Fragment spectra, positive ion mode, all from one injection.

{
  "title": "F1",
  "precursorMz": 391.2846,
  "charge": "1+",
  "ms2": [[355.2636,1.00,"C24H35O2+"],[309.2583,0.63,"C23H33+"],[373.2740,0.53,"C24H37O3+"],[337.2541,0.24],[145.1020,0.15],[310.2599,0.14],[356.2642,0.13],[374.2785,0.12],[327.2716,0.09],[149.1309,0.09,"C11H17+"]]
}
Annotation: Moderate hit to 12-Ketolithocholic acid, CC(CCC(=O)O)C1CCC2C3CCC4CC(O)CCC4(C)C3CC(=O)C12C; C24H38O4 as [M+H]+. The formula is firmer than the structure. Compound class: Lipids and lipid-like molecules / Steroids and steroid derivatives. It comes off at 3.9 min.

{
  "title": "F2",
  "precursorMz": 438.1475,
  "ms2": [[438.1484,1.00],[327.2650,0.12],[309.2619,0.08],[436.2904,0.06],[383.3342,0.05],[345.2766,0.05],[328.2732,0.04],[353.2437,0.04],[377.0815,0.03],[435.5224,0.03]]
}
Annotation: Unassigned. It comes off at 4.5 min.

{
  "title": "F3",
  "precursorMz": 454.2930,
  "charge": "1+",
  "ms2": [[313.2742,1.00,"C19H37O3+"],[314.2773,0.18],[282.2802,0.10],[454.2921,0.09,"C21H45NO7P+ precursor"],[393.2397,0.07,"C19H38O6P+"],[436.2827,0.05,"C21H43NO6P+"],[216.0627,0.05,"C5H15NO6P+"],[198.0508,0.02],[155.0083,0.02],[315.2773,0.02]]
}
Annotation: lysophosphatidylethanolamine; LPE 16:0; C21H44NO7P; [M+H]+. The spectrum gives chain length, not branching or attachment site. It comes off at 4.8 min.

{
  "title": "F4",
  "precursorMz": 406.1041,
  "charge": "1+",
  "ms2": [[124.0388,1.00,"C6H6NO2+"],[106.0285,0.83],[406.1068,0.17,"C16H19F3N3O4S+ precursor"],[80.0491,0.10,"C5H6N+"],[125.0427,0.10],[107.0278,0.09],[78.0330,0.09,"C5H4N+"],[96.0460,0.06,"C2H7FNO2+"],[229.0583,0.05],[79.0334,0.03]]
}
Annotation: Ion C16H19F3N3O4S+; neutral C16H18F3N3O4S, RDBE 8; structure open. It comes off at 3.2 min.

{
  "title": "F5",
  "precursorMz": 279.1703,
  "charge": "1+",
  "ms2": [[120.0796,1.00,"C8H10N+"],[121.0813,0.20],[233.1642,0.16,"C14H21N2O+"],[86.1043,0.09],[191.9985,0.08],[132.1049,0.06],[84.0808,0.06,"C5H10N+"],[84.0437,0.06,"C4H6NO+"],[182.0914,0.06],[238.7353,0.05]]
}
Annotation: Likely formula C15H22N2O3 ([M+H]+, ion C15H23N2O3+). Class: Carboxylic acids and derivatives. Estimated probability 0.98. It comes off at 2.4 min.

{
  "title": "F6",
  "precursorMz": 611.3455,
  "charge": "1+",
  "ms2": [[593.3341,1.00,"C33H45N4O6+"],[468.2484,0.62,"C26H34N3O5+"],[344.1732,0.58,"C22H22N3O+"],[594.3380,0.32],[343.1645,0.22,"C19H23N2O4+"],[211.1201,0.18,"C11H17NO3+•"],[469.2514,0.18],[285.1593,0.17,"C17H21N2O2+"],[301.1536,0.14,"C17H21N2O3+"],[611.3397,0.13,"C33H47N4O7+ precursor"]]
}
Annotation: Likely formula C33H46N4O7 ([M+H]+, ion C33H47N4O7+). Class: Tetrapyrroles and derivatives. Estimated probability 0.95. It comes off at 2.8 min.

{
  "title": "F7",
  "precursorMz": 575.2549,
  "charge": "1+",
  "ms2": [[440.2231,1.00],[250.1036,0.84],[276.1192,0.32],[575.2553,0.31,"C33H36FN2O6+ precursor"],[292.1529,0.20],[441.2261,0.19],[248.0860,0.16,"C17H11FN+"],[262.1036,0.16],[466.2034,0.15],[251.1059,0.14]]
}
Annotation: para-Hydroxyatorvastatin, CC(C)c1c(C(=O)Nc2ccc(O)cc2)c(-c2ccccc2)c(-c2ccc(F)cc2)n1CCC(O)CC(O)CC(=O)O or a close isomer (C33H35FN2O6, [M+H]+). Class: Pyrroles. Estimated probability 0.94. It comes off at 3.3 min.
Chance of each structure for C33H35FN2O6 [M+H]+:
- para-Hydroxyatorvastatin, CC(C)c1c(C(=O)Nc2ccc(O)cc2)c(-c2ccccc2)c(-c2ccc(F)cc2)n1CCC(O)CC(O)CC(=O)O (0.48)
- ortho-Hydroxyatorvastatin, CC(C)c1c(C(=O)Nc2ccccc2O)c(-c2ccccc2)c(-c2ccc(F)cc2)n1CCC(O)CC(O)CC(=O)O (0.12)
- none of these (0.40)

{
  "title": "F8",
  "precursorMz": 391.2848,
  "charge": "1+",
  "ms2": [[355.2630,1.00,"C24H35O2+"],[309.2579,0.76,"C23H33+"],[373.2739,0.56,"C24H37O3+"],[337.2532,0.22,"C24H33O+"],[356.2660,0.21],[310.2614,0.15],[374.2761,0.12],[145.1009,0.12,"C11H13+"],[215.1789,0.08,"C16H23+"],[327.2716,0.05]]
}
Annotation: Neutral formula C24H38O4 ([M+H]+); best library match 12-Ketolithocholic acid, SMILES CC(CCC(=O)O)C1CCC2C3CCC4CC(O)CCC4(C)C3CC(=O)C12C. Compound class: Lipids and lipid-like molecules > Steroids and steroid derivatives. It comes off at 3.9 min.

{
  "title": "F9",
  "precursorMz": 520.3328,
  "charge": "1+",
  "ms2": [[133.0862,1.00,"C6H13O3+"],[89.0593,0.53,"C4H9O2+"],[503.3064,0.50,"C22H47O12+"],[177.1108,0.45,"C8H17O4+"],[504.3112,0.13],[221.1381,0.08,"C10H21O5+"],[415.2574,0.08],[274.1026,0.08],[134.0924,0.07],[505.3307,0.07]]
}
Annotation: Ion formula C22H50NO12+; adduct and structure open. Class: Organooxygen compounds. Estimated probability 1.00. It comes off at 2.5 min.

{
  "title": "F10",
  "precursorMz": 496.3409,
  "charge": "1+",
  "ms2": [[380.2043,1.00],[496.3388,0.42,"C24H51NO7P+ precursor"],[338.1550,0.39],[184.0739,0.39,"C12H10NO+"],[238.1040,0.37],[406.1832,0.33],[104.1063,0.22,"C5H14NO+"],[306.1295,0.20],[320.1482,0.19],[237.0958,0.16]]
}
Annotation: [M+H]+ of LPC 16:0, C24H50NO7P (rule-based lipid annotation). Branching and the place of the chain on the backbone are not determined. It comes off at 4.8 min.

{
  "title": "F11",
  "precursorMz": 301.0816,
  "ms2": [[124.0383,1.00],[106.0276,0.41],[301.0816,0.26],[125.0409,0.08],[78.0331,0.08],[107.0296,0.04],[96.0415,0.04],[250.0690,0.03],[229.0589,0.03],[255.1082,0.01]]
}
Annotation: Unassigned. It comes off at 2.7 min.

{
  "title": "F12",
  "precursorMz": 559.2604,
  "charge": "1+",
  "ms2": [[440.2237,1.00],[559.2590,0.39,"C33H36FN2O5+ precursor"],[250.1028,0.37,"C17H13FN+"],[441.2278,0.25],[438.2058,0.18],[466.2014,0.16],[276.1180,0.13,"C19H15FN+"],[557.2469,0.11],[292.1500,0.08,"C20H19FN+"],[422.2173,0.07]]
}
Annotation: Likely formula C33H35FN2O5 ([M+H]+, ion C33H36FN2O5+). Class: Pyrroles. Estimated probability 0.95. It comes off at 4.1 min.

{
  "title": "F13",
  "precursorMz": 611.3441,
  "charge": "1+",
  "ms2": [[468.2492,1.00],[344.1728,0.88,"C22H22N3O+"],[593.3331,0.82,"C33H45N4O6+"],[611.3448,0.51,"C33H47N4O7+ precursor"],[343.1643,0.45,"C19H23N2O4+"],[211.1229,0.35,"C14H15N2+"],[594.3367,0.30],[285.1592,0.28,"C17H21N2O2+"],[469.2529,0.25],[301.1539,0.19,"C17H21N2O3+"]]
}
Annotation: Likely formula C33H46N4O7 ([M+H]+, ion C33H47N4O7+). Class: Tetrapyrroles and derivatives. Estimated probability 0.93. It comes off at 2.8 min.

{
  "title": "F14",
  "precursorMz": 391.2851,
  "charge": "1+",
  "ms2": [[355.2637,1.00,"C24H35O2+"],[309.2582,0.83,"C23H33+"],[373.2738,0.53,"C24H37O3+"],[337.2528,0.28,"C24H33O+"],[356.2670,0.21],[310.2619,0.14],[374.2776,0.12],[145.1011,0.11,"C11H13+"],[215.1788,0.08,"C16H23+"],[199.1483,0.07,"C15H19+"]]
}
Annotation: C24H38O4, seen as [M+H]+. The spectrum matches 12-Ketolithocholic acid, CC(CCC(=O)O)C1CCC2C3CCC4CC(O)CCC4(C)C3CC(=O)C12C (MSI level 2). (Lipids and lipid-like molecules / Steroids and steroid derivatives). It comes off at 3.9 min.

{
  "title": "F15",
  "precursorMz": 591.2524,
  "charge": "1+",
  "ms2": [[324.1410,1.00,"C16H22NO6+"],[454.2055,0.59],[573.2399,0.47,"C33H34FN2O6+"],[308.0714,0.38],[452.1904,0.26],[325.1430,0.23],[310.1205,0.20,"C22H16NO+"],[312.1391,0.19],[309.0797,0.17,"C21H10FN2+"],[296.1445,0.17,"C19H19FNO+"]]
}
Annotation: Likely formula C33H35FN2O7 ([M+H]+, ion C33H36FN2O7+). Estimated probability 0.75. It comes off at 3.3 min.

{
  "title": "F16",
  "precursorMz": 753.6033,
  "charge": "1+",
  "ms2": [[359.2949,1.00,"C24H39O2+"],[360.2997,0.34],[341.2823,0.15,"C24H37O+"],[149.1326,0.13,"C11H17+"],[121.1009,0.10,"C9H13+"],[135.1162,0.09,"C10H15+"],[163.1489,0.09],[323.2719,0.08,"C24H35+"],[95.0842,0.08,"C7H11+"],[195.1381,0.07,"C12H19O2+"]]
}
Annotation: Ion formula C48H81O6+; adduct and structure open. Class: Steroids and steroid derivatives. Estimated probability 1.00. It comes off at 5.2 min.

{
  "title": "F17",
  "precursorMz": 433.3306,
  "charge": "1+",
  "ms2": [[433.3307,1.00,"C27H45O4+ precursor"],[273.2207,0.95,"C19H29O+"],[415.3191,0.73,"C27H43O3+"],[344.1088,0.31],[255.2093,0.25,"C19H27+"],[416.3244,0.21],[274.2273,0.16,"C19H30O+•"],[123.0225,0.16],[295.1117,0.13],[357.2790,0.13,"C24H37O2+"]]
}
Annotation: Ion formula C27H45O4+; adduct and structure open. Estimated probability 0.96. It comes off at 5.3 min.
Chance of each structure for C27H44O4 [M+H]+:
- CC1COC(C2(O)OC3CC4C5CCC6CC(O)CCC6(C)C5CCC4(C)C3C2C)C1 (0.17)
- CC1COC2(OC3CC4C5CCC6CC(O)CCC6(C)C5CCC4(C)C3C2C)C(O)C1 (0.07)
- CC1COC2(OC3CC4C5CCC6CC(O)CCC6(C)C5CCC4(C)C3C2C)C1CO (0.06)
- Barbourgenin, CC1C2C(CC3C4CCC5CC(O)CCC5(C)C4CCC32C)OC12CCC(CO)CO2 (0.05)
- none of these (0.65)

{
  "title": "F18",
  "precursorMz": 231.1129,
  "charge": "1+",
  "ms2": [[158.0967,1.00,"C11H12N+"],[214.0842,0.33,"C13H12NO2+"],[231.1141,0.26,"C13H15N2O2+ precursor"],[143.0736,0.22],[188.0706,0.16,"C11H10NO2+"],[168.0804,0.16,"C12H10N+"],[129.0661,0.14],[130.0658,0.14],[159.1002,0.11],[170.0933,0.11]]
}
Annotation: Formula C13H14N2O2, ion [M+H]+. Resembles Tetrahydroharman-3-carboxylic acid (CC1NC(C(=O)O)Cc2c1[nH]c1ccccc21) but not peak for peak; possibly an isomer. Compound class: Alkaloids and derivatives > Harmala alkaloids. It comes off at 2.3 min.

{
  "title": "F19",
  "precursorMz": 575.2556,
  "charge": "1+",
  "ms2": [[440.2234,1.00],[575.2557,0.44,"C33H36FN2O6+ precursor"],[250.1021,0.26,"C17H13FN+"],[441.2268,0.22],[466.2042,0.10],[276.1187,0.08,"C19H15FN+"],[292.1480,0.07,"C20H19FN+"],[251.1043,0.05],[422.2143,0.05],[362.1564,0.04,"C19H24NO6+"]]
}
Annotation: Tentative: para-Hydroxyatorvastatin (C33H35FN2O6, [M+H]+), CC(C)c1c(C(=O)Nc2ccc(O)cc2)c(-c2ccccc2)c(-c2ccc(F)cc2)n1CCC(O)CC(O)CC(=O)O, or a close isomer. The spectrum does not separate it from ortho-Hydroxyatorvastatin (CC(C)c1c(C(=O)Nc2ccccc2O)c(-c2ccccc2)c(-c2ccc(F)cc2)n1CCC(O)CC(O)CC(=O)O). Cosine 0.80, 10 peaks. It comes off at 3.3 min.

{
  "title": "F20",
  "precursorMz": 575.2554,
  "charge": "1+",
  "ms2": [[456.2164,1.00],[266.0950,0.90],[575.2554,0.52,"C33H36FN2O6+ precursor"],[267.1050,0.39,"C17H14FNO+•"],[292.1091,0.36],[265.0887,0.27],[378.1552,0.20],[308.1420,0.18],[482.2022,0.17],[457.2210,0.17]]
}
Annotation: Likely formula C33H35FN2O6 ([M+H]+, ion C33H36FN2O6+). Estimated probability 0.99. It comes off at 3.4 min.
Chance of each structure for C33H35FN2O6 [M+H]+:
- CC(C)c1c(C(=O)Nc2ccccc2)c(-c2ccccc2O)c(-c2ccc(F)cc2)n1CCC(O)CC(O)CC(=O)O (in silico) (0.06)
- CC(C)c1c(C(=O)Nc2ccccc2)c(-c2ccccc2)c(-c2ccc(F)cc2O)n1CCC(O)CC(O)CC(=O)O (in silico) (0.04)
- CC(C)c1c(C(=O)Nc2ccccc2)c(-c2cccc(O)c2)c(-c2ccc(F)cc2)n1CCC(O)CC(O)CC(=O)O (in silico) (0.03)
- CC(C)c1c(C(=O)Nc2ccccc2)c(-c2ccc(O)cc2)c(-c2ccc(F)cc2)n1CCC(O)CC(O)CC(=O)O (in silico) (0.03)
- none of these (0.84)

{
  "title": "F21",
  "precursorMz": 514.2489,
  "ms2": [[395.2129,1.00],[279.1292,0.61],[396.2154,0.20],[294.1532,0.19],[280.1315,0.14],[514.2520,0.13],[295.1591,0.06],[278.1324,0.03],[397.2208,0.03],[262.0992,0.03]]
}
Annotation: No confident match or formula. It comes off at 3.4 min.

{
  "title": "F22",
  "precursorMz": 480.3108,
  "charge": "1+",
  "ms2": [[339.2897,1.00,"C21H39O3+"],[480.3158,0.28],[340.2901,0.13],[308.2941,0.10,"C20H38NO+"],[462.3011,0.09],[419.2567,0.07,"C21H40O6P+"],[121.1033,0.07],[313.2722,0.07,"C19H37O3+"],[216.0586,0.05],[237.1481,0.05,"C14H21O3+"]]
}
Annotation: Lipid: LPE 18:1 (C23H46NO7P, [M+H]+). It comes off at 4.9 min.

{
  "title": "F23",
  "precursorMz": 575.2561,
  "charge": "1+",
  "ms2": [[440.2239,1.00],[575.2542,0.36,"C33H36FN2O6+ precursor"],[250.1026,0.33,"C17H13FN+"],[441.2265,0.25],[276.1191,0.14],[466.2053,0.08],[292.1502,0.08,"C20H19FN+"],[251.1061,0.06],[249.0935,0.05],[248.0868,0.05]]
}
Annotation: Level 3: C33H35FN2O6 | [M+H]+ | para-Hydroxyatorvastatin or isomer | CC(C)c1c(C(=O)Nc2ccc(O)cc2)c(-c2ccccc2)c(-c2ccc(F)cc2)n1CCC(O)CC(O)CC(=O)O The isomer ortho-Hydroxyatorvastatin (CC(C)c1c(C(=O)Nc2ccccc2O)c(-c2ccccc2)c(-c2ccc(F)cc2)n1CCC(O)CC(O)CC(=O)O) fits about as well. It comes off at 3.3 min.

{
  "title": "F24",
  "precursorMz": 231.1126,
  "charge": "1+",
  "ms2": [[158.0960,1.00,"C11H12N+"],[159.1003,0.30],[214.0869,0.19],[188.0942,0.16,"C11H12N2O+•"],[148.0388,0.14,"C8H6NO2+"],[85.0660,0.13],[143.0719,0.13,"C10H9N+•"],[188.0628,0.13],[118.0459,0.13],[163.0475,0.13]]
}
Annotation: Ion formula C13H15N2O2+; adduct and structure open. Estimated probability 0.98. It comes off at 2.3 min.
Chance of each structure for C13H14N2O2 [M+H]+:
- Tetrahydroharman-3-carboxylic acid, CC1NC(C(=O)O)Cc2c1[nH]c1ccccc21 (0.31)
- none of these (0.69)

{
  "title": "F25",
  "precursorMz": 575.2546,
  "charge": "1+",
  "ms2": [[308.1447,1.00,"C20H19FNO+"],[438.2078,0.74],[557.2443,0.71,"C33H34FN2O5+"],[292.0769,0.50,"C18H11FNO2+"],[436.1923,0.43],[294.1259,0.28],[224.0872,0.27,"C15H11FN+"],[109.0442,0.23,"C7H6F+"],[558.2474,0.23],[309.1473,0.19]]
}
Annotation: Likely formula C33H35FN2O6 ([M+H]+, ion C33H36FN2O6+). Estimated probability 0.93. It comes off at 4.1 min.
Chance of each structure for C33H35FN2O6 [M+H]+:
- CC(C)C1(C(=O)Nc2ccccc2)C(=O)N(CCC(O)CC(O)CC(=O)O)C(c2ccc(F)cc2)=C1c1ccccc1 (0.48)
- none of these (0.52)

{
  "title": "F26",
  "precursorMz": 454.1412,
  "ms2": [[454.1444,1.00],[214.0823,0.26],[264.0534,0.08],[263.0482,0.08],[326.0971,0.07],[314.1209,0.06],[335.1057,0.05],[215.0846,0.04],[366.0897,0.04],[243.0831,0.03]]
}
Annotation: Unassigned. It comes off at 5.0 min.

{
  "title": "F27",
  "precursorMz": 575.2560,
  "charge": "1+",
  "ms2": [[456.2198,1.00],[266.0957,0.66],[292.1147,0.29],[575.2557,0.22,"C33H36FN2O6+ precursor"],[457.2220,0.22],[267.1037,0.18],[265.0891,0.13],[264.0848,0.11,"C13H14NO5+"],[308.1421,0.10],[482.1965,0.10]]
}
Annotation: Likely formula C33H35FN2O6 ([M+H]+, ion C33H36FN2O6+). Class: Pyrroles. Estimated probability 0.93. It comes off at 3.4 min.

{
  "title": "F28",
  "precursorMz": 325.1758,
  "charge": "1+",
  "ms2": [[126.0909,1.00,"C7H12NO+"],[182.0802,0.55,"C9H12NO3+"],[200.0912,0.45,"C9H14NO4+"],[325.1748,0.24,"C16H25N2O5+ precursor"],[83.0839,0.16],[136.0746,0.15,"C8H10NO+"],[127.0946,0.14],[308.1462,0.13,"C16H22NO5+"],[183.0639,0.13,"C9H11O4+"],[164.0686,0.12]]
}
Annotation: Ion formula probably C16H25N2O5+. Estimated probability 0.58. It comes off at 2.6 min.

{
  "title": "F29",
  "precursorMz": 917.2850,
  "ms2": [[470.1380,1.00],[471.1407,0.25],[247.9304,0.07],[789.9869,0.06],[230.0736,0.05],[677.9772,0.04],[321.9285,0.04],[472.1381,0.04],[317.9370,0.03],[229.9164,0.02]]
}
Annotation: Not annotated. It comes off at 4.8 min.

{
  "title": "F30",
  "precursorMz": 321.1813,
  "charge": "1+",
  "ms2": [[168.1018,1.00,"C9H14NO2+"],[303.1701,0.93,"C17H23N2O3+"],[321.1812,0.68,"C17H25N2O4+ precursor"],[196.0971,0.58,"C10H14NO3+"],[178.0855,0.58,"C10H12NO2+"],[275.1760,0.48,"C16H23N2O2+"],[293.1862,0.40,"C16H25N2O3+"],[150.0909,0.32,"C9H12NO+"],[304.1716,0.17],[108.0808,0.16,"C7H10N+"]]
}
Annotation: Likely formula C17H24N2O4 ([M+H]+, ion C17H25N2O4+). Estimated probability 0.90. It comes off at 2.8 min.

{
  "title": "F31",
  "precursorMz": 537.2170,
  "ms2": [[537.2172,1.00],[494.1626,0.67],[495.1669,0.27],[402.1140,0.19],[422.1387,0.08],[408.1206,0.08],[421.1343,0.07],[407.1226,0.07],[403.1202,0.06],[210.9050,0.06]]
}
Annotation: Unassigned. It comes off at 4.7 min.

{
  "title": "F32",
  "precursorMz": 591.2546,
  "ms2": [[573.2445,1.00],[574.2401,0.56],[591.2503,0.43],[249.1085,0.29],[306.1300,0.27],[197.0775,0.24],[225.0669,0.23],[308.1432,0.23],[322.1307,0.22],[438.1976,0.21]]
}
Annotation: Unknown. It comes off at 3.6 min.

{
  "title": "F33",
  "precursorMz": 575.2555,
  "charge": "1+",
  "ms2": [[438.2075,1.00],[308.1428,0.85],[557.2450,0.78,"C33H34FN2O5+"],[436.1921,0.60],[292.0765,0.52],[209.0802,0.28],[294.1273,0.26],[109.0447,0.24,"C7H6F+"],[266.0956,0.23],[264.0822,0.23,"C17H11FNO+"]]
}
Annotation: Likely formula C33H35FN2O6 ([M+H]+, ion C33H36FN2O6+). Estimated probability 0.92. It comes off at 4.0 min.
Chance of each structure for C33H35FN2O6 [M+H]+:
- CC(C)C1(C(=O)Nc2ccccc2)C(=O)N(CCC(O)CC(O)CC(=O)O)C(c2ccc(F)cc2)=C1c1ccccc1 (0.48)
- none of these (0.52)

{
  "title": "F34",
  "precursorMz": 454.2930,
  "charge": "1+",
  "ms2": [[313.2736,1.00,"C19H37O3+"],[314.2760,0.17],[454.2932,0.10,"C21H45NO7P+ precursor"],[282.2799,0.08],[436.2798,0.08,"C21H43NO6P+"],[393.2402,0.06,"C19H38O6P+"],[216.0677,0.04],[437.2890,0.03],[239.2373,0.02],[173.0230,0.02]]
}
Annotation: [M+H]+ of LPE 16:0, C21H44NO7P (rule-based lipid annotation). It comes off at 4.8 min.

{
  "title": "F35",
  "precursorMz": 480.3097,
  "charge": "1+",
  "ms2": [[339.2904,1.00],[340.2915,0.17],[308.2977,0.11],[155.0049,0.08],[428.7759,0.08],[216.0626,0.07,"C5H15NO6P+"],[131.0905,0.06],[143.0877,0.06],[462.3005,0.06],[342.2938,0.06]]
}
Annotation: Level 3: LPE 18:1 | C23H46NO7P | [M+H]+. It comes off at 4.9 min.

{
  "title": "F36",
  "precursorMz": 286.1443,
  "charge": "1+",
  "ms2": [[286.1445,1.00,"C17H20NO3+ precursor"],[201.0548,0.38,"C12H9O3+ (piece *C(=O)C=CC=Cc1ccc2c(c1)OCO2)"],[135.0442,0.07,"C8H7O2+"],[115.0532,0.07,"C9H7+"],[143.0488,0.07,"C10H7O+"],[202.0580,0.06],[171.0470,0.03],[173.0592,0.02,"C11H9O2+ (piece *C=CC=Cc1ccc2c(c1)OCO2)"],[112.0745,0.01,"C6H10NO+ (piece *C(=O)N1CCCCC1)"],[144.0516,0.01]]
}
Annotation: Level 2: Piperine | C17H19NO3 | [M+H]+ | O=C(C=CC=Cc1ccc2c(c1)OCO2)N1CCCCC1. Class: Alkaloids and derivatives. It comes off at 3.8 min.

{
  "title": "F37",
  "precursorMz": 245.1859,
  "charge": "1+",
  "ms2": [[245.1869,1.00,"C12H25N2O3+ precursor"],[86.0955,0.87,"C5H12N+"],[132.1013,0.08,"C6H14NO2+"],[199.1805,0.07,"C11H23N2O+"],[87.0979,0.07],[227.1708,0.02],[200.1757,0.01],[84.0777,0.01],[221.0917,0.01],[243.2451,0.01]]
}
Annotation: [M+H]+, C12H24N2O3, CC(C)CC(N)C(=O)NC(CC(C)C)C(=O)O, Leucylleucine [level 2] The spectrum does not separate it from H-Leu-Ile-OH (CCC(C)C(NC(=O)C(N)CC(C)C)C(=O)O). (Carboxylic acids and derivatives). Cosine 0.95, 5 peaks. It comes off at 2.3 min.

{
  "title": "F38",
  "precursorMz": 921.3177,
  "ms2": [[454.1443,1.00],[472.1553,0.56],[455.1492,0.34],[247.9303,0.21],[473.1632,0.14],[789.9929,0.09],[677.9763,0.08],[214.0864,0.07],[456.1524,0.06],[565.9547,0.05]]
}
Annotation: Unassigned. It comes off at 4.7 min.

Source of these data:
Organism or sample type: Homo sapiens
Instrument: maXis
Study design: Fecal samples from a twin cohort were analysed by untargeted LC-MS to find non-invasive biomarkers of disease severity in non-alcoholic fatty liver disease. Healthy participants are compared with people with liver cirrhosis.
Extract: methanol-water (1:1)
Material: feces
Clinical group: healthy
Method: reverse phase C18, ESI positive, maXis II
Dataset: twin study
Keywords: fecal, NAFLD, twins
Repository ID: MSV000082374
